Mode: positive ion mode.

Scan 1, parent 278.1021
(70.0659, 0.85) C4H8N+
(86.0971, 0.25)
(120.0814, 0.40) C8H10N+
(147.0445, 0.30) C9H7O2+
(149.0606, 0.27) C9H9O2+
(187.0761, 0.50) C12H11O2+
(232.0979, 0.82) C13H14NO3+
(260.0915, 0.47)
(261.1599, 0.45)
(278.1024, 1.00) C14H16NO5+ (precursor)
-> The ion is C14H16NO5+. (p = 0.99). Eluted at 475 s.

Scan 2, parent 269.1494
(70.0658, 0.65) C4H8N+
(86.0971, 0.67) C5H12N+
(109.0289, 0.52) C6H5O2+
(110.0606, 0.65) C6H8NO+
(177.1030, 0.88) C10H13N2O+
(181.0978, 0.59) C9H13N2O2+
(195.1132, 1.00) C10H15N2O2+
(251.1169, 0.68) C13H17NO4+•
(251.1728, 0.50)
(252.1238, 0.53) C13H18NO4+
-> The ion is C13H21N2O4+. (p = 0.99). Eluted at 475 s.

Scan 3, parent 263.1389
(70.0659, 0.62) C4H8N+
(116.0712, 0.18) C5H10NO2+
(120.0813, 0.18) C8H10N+
(136.0761, 0.05) C8H10NO+
(199.0882, 0.05) C12H11N2O+
(201.1031, 0.08) C12H13N2O+
(217.1002, 0.04)
(245.0939, 0.16)
(245.1290, 1.00) C14H17N2O2+
(263.1396, 0.86) C14H19N2O3+ (precursor)
-> Ion formula probably C14H19N2O3+. (p = 0.86). Eluted at 475 s.

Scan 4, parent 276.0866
(112.0400, 0.36) C5H6NO2+
(119.0497, 0.24) C8H7O+
(123.0448, 0.46) C7H7O2+
(147.0446, 0.59) C9H7O2+
(147.0922, 0.58)
(165.0553, 1.00) C9H9O3+
(230.0823, 0.46) C13H12NO3+
(258.0771, 0.65) C14H12NO4+
(258.1134, 0.57)
(276.0881, 0.58) C14H14NO5+ (precursor)
-> Ion C14H14NO5+, likely [M+H]+ of C14H13NO5; structure open. (p = 0.85). Eluted at 476 s.

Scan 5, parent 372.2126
(70.0660, 0.55) C4H8N+
(72.0817, 0.18) C4H10N+
(74.0609, 0.55) C3H8NO+
(86.0972, 0.69) C5H12N+
(116.0712, 1.00) C5H10NO2+
(128.1075, 0.22) C7H14NO+
(144.1027, 0.15) C7H14NO2+
(156.1020, 0.16) C8H14NO2+
(217.1190, 0.35) C9H17N2O4+
(354.1407, 0.19)
-> Ion C17H30N3O6+, likely [M+H]+ of C17H29N3O6; structure open. Likely class: Carboxylic acids and derivatives. (p = 0.99). Eluted at 476 s.

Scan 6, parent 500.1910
(70.0660, 0.23) C4H8N+
(72.0817, 0.07) C4H10N+
(86.0972, 0.13) C5H12N+
(214.0871, 0.16) C13H12NO2+
(242.0822, 0.06) C14H12NO3+
(356.1507, 0.10) C20H22NO5+
(374.1609, 1.00) C20H24NO6+
(464.1718, 0.07) C26H26NO7+
(482.1827, 0.32) C26H28NO8+
(500.1920, 0.25) C26H30NO9+ (precursor)
-> Ion formula probably C26H30NO9+. (p = 0.56). Eluted at 476 s.

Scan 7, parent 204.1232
(86.0972, 0.49) C5H12N+
(90.0556, 0.03)
(102.0555, 0.04)
(132.1023, 0.04) C6H14NO2+
(158.1179, 1.00) C8H16NO2+
-> The ion is C9H18NO4+. (p = 1.00). Eluted at 476 s.

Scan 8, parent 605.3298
(70.0660, 1.00) C4H8N+
(72.0817, 0.19) C4H10N+
(86.0972, 0.13) C5H12N+
(116.0716, 0.06) C5H10NO2+
(120.0813, 0.13) C8H10N+
(197.0928, 0.07) C9H13N2O3+
(214.1192, 0.49) C9H16N3O3+
(245.1139, 0.45) C10H17N2O5+
(246.1167, 0.19)
(279.1350, 0.81) C14H19N2O4+
-> The ion is C29H45N6O8+. (p = 1.00). Eluted at 476 s.

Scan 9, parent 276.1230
(81.0343, 0.15) C5H5O+
(112.0400, 0.15) C5H6NO2+
(123.0447, 0.19) C7H7O2+
(147.0446, 0.24) C9H7O2+
(147.0921, 0.30)
(165.0553, 0.40) C9H9O3+
(230.0823, 0.19) C13H12NO3+
(258.0764, 0.25)
(258.1128, 0.15) C15H16NO3+
(276.1255, 1.00) C15H18NO4+ (precursor)
-> The ion is C15H18NO4+. (p = 1.00). Eluted at 477 s.
Chance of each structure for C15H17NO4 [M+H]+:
  2-(hex-5-ynoylamino)-3-(4-hydroxyphenyl)propanoic acid, C#CCCCC(=O)NC(Cc1ccc(O)cc1)C(=O)O 0.16
  not listed 0.84

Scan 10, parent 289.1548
(70.0659, 0.32) C4H8N+
(81.0342, 0.63) C5H5O+
(164.0711, 0.41) C9H10NO2+
(178.0867, 0.29) C10H12NO2+
(186.0919, 0.40) C12H12NO+
(209.0451, 0.31)
(243.1499, 0.35) C15H19N2O+
(244.0973, 0.32) C14H14NO3+
(261.1239, 0.47) C14H17N2O3+
(289.1561, 1.00) C16H21N2O3+ (precursor)
-> Ion C16H21N2O3+, likely [M+H]+ of C16H20N2O3; structure open. (p = 0.85). Eluted at 477 s.

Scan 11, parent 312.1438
(70.0658, 0.13) C4H8N+
(72.0815, 0.14) C4H10N+
(81.0344, 0.19) C5H5O+
(86.0972, 0.23) C5H12N+
(138.0921, 0.20) C8H12NO+
(168.1024, 0.15) C9H14NO2+
(198.0764, 0.25) C9H12NO4+
(218.0820, 0.25) C12H12NO3+
(294.1326, 0.15)
(312.1463, 1.00) C15H22NO6+ (precursor)
-> Ion C15H22NO6+, likely [M+H]+ of C15H21NO6; structure open. (p = 0.78). Eluted at 477 s.

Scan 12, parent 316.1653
(70.0660, 0.03) C4H8N+
(86.0972, 0.23) C5H12N+
(132.1024, 0.03) C6H14NO2+
(157.1340, 0.13) C8H17N2O+
(158.1180, 0.08) C8H16NO2+
(178.0867, 0.08) C10H12NO2+
(185.1289, 0.05) C9H17N2O2+
(203.1395, 0.05)
(270.1608, 0.14) C16H20N3O+
(316.1664, 1.00) C17H22N3O3+ (precursor)
-> Ion C17H22N3O3+, likely [M+H]+ of C17H21N3O3; structure open. (p = 0.96). Eluted at 478 s.

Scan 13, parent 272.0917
(154.0866, 0.12)
(198.0918, 0.04)
(226.0867, 0.07) C14H12NO2+
(254.0815, 1.00) C15H12NO3+
(255.0855, 0.04)
-> Ion C15H14NO4+, likely [M+H]+ of C15H13NO4; structure open. (p = 0.77). Eluted at 478 s.

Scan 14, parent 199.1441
(72.0815, 1.00) C4H10N+
(100.0763, 0.10) C5H10NO+
(106.9925, 0.25)
(125.0030, 0.17)
(126.1282, 0.45) C8H16N+
(154.0867, 0.08) C8H12NO2+
(154.1230, 0.22) C9H16NO+
(158.0033, 0.32)
(171.1496, 0.61) C9H19N2O+
(199.1443, 1.00) C10H19N2O2+ (precursor)
-> The ion is C10H19N2O2+. (p = 1.00). Eluted at 478 s.

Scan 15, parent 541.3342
(70.0659, 0.52) C4H8N+
(72.0816, 0.22) C4H10N+
(86.0973, 0.12) C5H12N+
(110.0714, 0.03)
(116.0713, 0.08) C5H10NO2+
(186.1250, 0.04)
(197.0926, 0.08) C9H13N2O3+
(214.1192, 0.67) C9H16N3O3+
(229.1554, 1.00) C11H21N2O3+
(328.2223, 0.03)
-> Ion C25H45N6O7+, likely [M+H]+ of C25H44N6O7; structure open. (p = 0.97). Eluted at 479 s.

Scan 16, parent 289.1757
(72.0816, 0.34) C4H10N+
(81.0342, 0.27) C5H5O+
(118.0868, 0.18) C5H12NO2+
(144.1024, 1.00) C7H14NO2+
(186.0921, 0.16) C12H12NO+
(209.0453, 0.19)
(243.1494, 0.22)
(244.0969, 0.22)
(258.1133, 0.34)
(261.1253, 0.17)
-> Ion C13H25N2O5+, likely [M+H]+ of C13H24N2O5; structure open. (p = 0.97). Eluted at 480 s.

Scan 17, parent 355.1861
(70.0660, 0.21) C4H8N+
(86.0972, 0.20) C5H12N+
(87.0560, 0.18) C3H7N2O+
(167.0824, 0.12) C8H11N2O2+
(194.1180, 0.14) C11H16NO2+
(211.1448, 1.00) C11H19N2O2+
(212.1286, 0.23) C11H18NO3+
(309.1821, 0.73) C16H25N2O4+
(319.1662, 0.50) C17H23N2O4+
(337.1786, 0.15)
-> Ion C17H27N2O6+, likely [M+H]+ of C17H26N2O6; structure open. (p = 0.88). Eluted at 481 s.

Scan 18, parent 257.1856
(86.0971, 0.32) C5H12N+
(98.0607, 1.00) C5H8NO+
(98.0970, 0.77) C6H12N+
(126.0554, 0.77) C6H8NO2+
(130.0866, 0.36) C6H12NO2+
(163.0756, 0.40)
(211.1450, 0.36) C11H19N2O2+
(211.1806, 0.41) C12H23N2O+
(239.0816, 0.25)
(257.1873, 0.21) C13H25N2O3+ (precursor)
-> Ion C13H25N2O3+, likely [M+H]+ of C13H24N2O3; structure open. (p = 0.98). Eluted at 481 s.
Chance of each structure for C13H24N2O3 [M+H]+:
  CC(C)CC(NC(=O)CNC1CCCC1)C(=O)O (in silico) 0.05
  CCC(C)C(NC(=O)CNC1CCCC1)C(=O)O (in silico) 0.05
  not listed 0.90

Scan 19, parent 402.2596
(70.0659, 0.10) C4H8N+
(72.0816, 0.12) C4H10N+
(86.0972, 0.77) C5H12N+
(114.0920, 0.05) C6H12NO+
(116.0712, 0.06) C5H10NO2+
(144.1024, 1.00) C7H14NO2+
(148.0611, 0.10) C5H10NO4+
(243.1709, 0.08) C12H23N2O3+
(257.1860, 0.06)
(261.1438, 0.10)
-> Ion C19H36N3O6+, likely [M+H]+ of C19H35N3O6; structure open. (p = 0.92). Eluted at 482 s.

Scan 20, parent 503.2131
(70.0660, 1.00) C4H8N+
(71.0693, 0.07)
(86.0972, 0.09) C5H12N+
(116.0713, 0.08) C5H10NO2+
(120.0813, 0.09) C8H10N+
(231.1140, 0.06) C13H15N2O2+
(245.1140, 0.79) C10H17N2O5+
(263.1397, 0.29) C14H19N2O3+
(263.1761, 0.19) C15H23N2O2+
(264.1430, 0.33)
-> Ion C24H31N4O8+, likely [M+H]+ of C24H30N4O8; structure open. (p = 1.00). Eluted at 482 s.

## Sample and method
Source given for the study: cereal vinegar sediment (food)
Instrument: Q Exactive HF-X
Preparation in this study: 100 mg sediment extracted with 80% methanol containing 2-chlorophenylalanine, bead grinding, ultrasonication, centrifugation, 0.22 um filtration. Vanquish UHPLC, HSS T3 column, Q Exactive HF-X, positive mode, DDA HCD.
Method: positive mode, HSS T3, Q Exactive HF-X
Material: cereal vinegar sediment
Extract: 80% methanol
Project: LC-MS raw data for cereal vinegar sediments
Keywords: cereal vinegar sediment, LC-MS
